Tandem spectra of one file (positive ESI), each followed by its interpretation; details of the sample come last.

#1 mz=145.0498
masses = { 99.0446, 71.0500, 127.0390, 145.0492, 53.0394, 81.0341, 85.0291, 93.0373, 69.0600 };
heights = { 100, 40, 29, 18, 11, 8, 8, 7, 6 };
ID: Ion formula C6H9O4+; adduct and structure open. Confidence 1.00. Elutes at 3.7 min.
Assigned peaks: m/z 145.0492 C6H9O4+ precursor; m/z 127.0390 C6H7O3+ (H2O lost); m/z 99.0446 C5H7O2+ (CH2O2 lost); m/z 85.0291 C4H5O2+ (C2H4O2 lost); m/z 81.0341 C5H5O+ (CH2O2 + H2O lost); m/z 71.0500 C4H7O+ (C2H2O3 lost); m/z 53.0394 C4H5+ (C2H4O4 lost)

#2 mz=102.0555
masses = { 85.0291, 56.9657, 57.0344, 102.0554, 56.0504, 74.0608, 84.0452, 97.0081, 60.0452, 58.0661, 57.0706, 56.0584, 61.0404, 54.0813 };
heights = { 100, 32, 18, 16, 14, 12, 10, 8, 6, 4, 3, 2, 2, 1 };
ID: Ion formula C4H8NO2+; adduct and structure open. May be an in-source fragment. Confidence 0.92. Elutes at 3.7 min.
Assigned peaks: m/z 102.0554 C4H8NO2+ precursor; m/z 85.0291 C4H5O2+ (NH3 lost); m/z 84.0452 C4H6NO+ (H2O lost); m/z 74.0608 C3H8NO+ (CO lost); m/z 60.0452 C2H6NO+ (C2H2O lost); m/z 58.0661 C3H8N+ (CO2 lost); m/z 57.0344 C3H5O+ (CH3NO lost); m/z 56.0504 C3H6N+ (CH2O2 lost)

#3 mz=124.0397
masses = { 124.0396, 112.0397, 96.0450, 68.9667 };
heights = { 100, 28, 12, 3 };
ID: Ion formula C6H6NO2+; adduct and structure open. Confidence 0.93. Elutes at 3.7 min.
Assigned peaks: m/z 124.0396 C6H6NO2+ precursor; m/z 96.0450 C5H6NO+ (CO lost)

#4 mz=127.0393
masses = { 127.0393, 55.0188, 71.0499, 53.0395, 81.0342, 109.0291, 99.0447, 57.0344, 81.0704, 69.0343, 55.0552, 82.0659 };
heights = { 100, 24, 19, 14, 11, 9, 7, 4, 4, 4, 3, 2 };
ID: Ion formula C6H7O3+; adduct and structure open. Class: Pyrans. Confidence 1.00. Elutes at 3.8 min.
Assigned peaks: m/z 127.0393 C6H7O3+ precursor; m/z 109.0291 C6H5O2+ (H2O lost); m/z 99.0447 C5H7O2+ (CO lost); m/z 81.0342 C5H5O+ (CH2O2 lost); m/z 71.0499 C4H7O+ (C2O2 lost); m/z 69.0343 C4H5O+ (C2H2O2 lost); m/z 57.0344 C3H5O+ (C3H2O2 lost); m/z 55.0552 C4H7+ (C2O3 lost); m/z 55.0188 C3H3O+ (C3H4O2 lost); m/z 53.0395 C4H5+ (C2H2O3 lost)

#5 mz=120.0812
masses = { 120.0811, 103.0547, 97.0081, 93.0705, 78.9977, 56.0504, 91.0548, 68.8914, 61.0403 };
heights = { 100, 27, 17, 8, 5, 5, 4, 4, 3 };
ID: Ion formula C8H10N+; adduct and structure open. Confidence 1.00. Elutes at 3.8 min.
Assigned peaks: m/z 120.0811 C8H10N+ precursor; m/z 103.0547 C8H7+ (NH3 lost); m/z 93.0705 C7H9+ (HCN lost); m/z 91.0548 C7H7+ (CH3N lost); m/z 56.0504 C3H6N+ (C5H4 lost)

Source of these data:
Source: Mus musculus domesticus
Acquired on: Q Exactive
Run details: material: serum
Title: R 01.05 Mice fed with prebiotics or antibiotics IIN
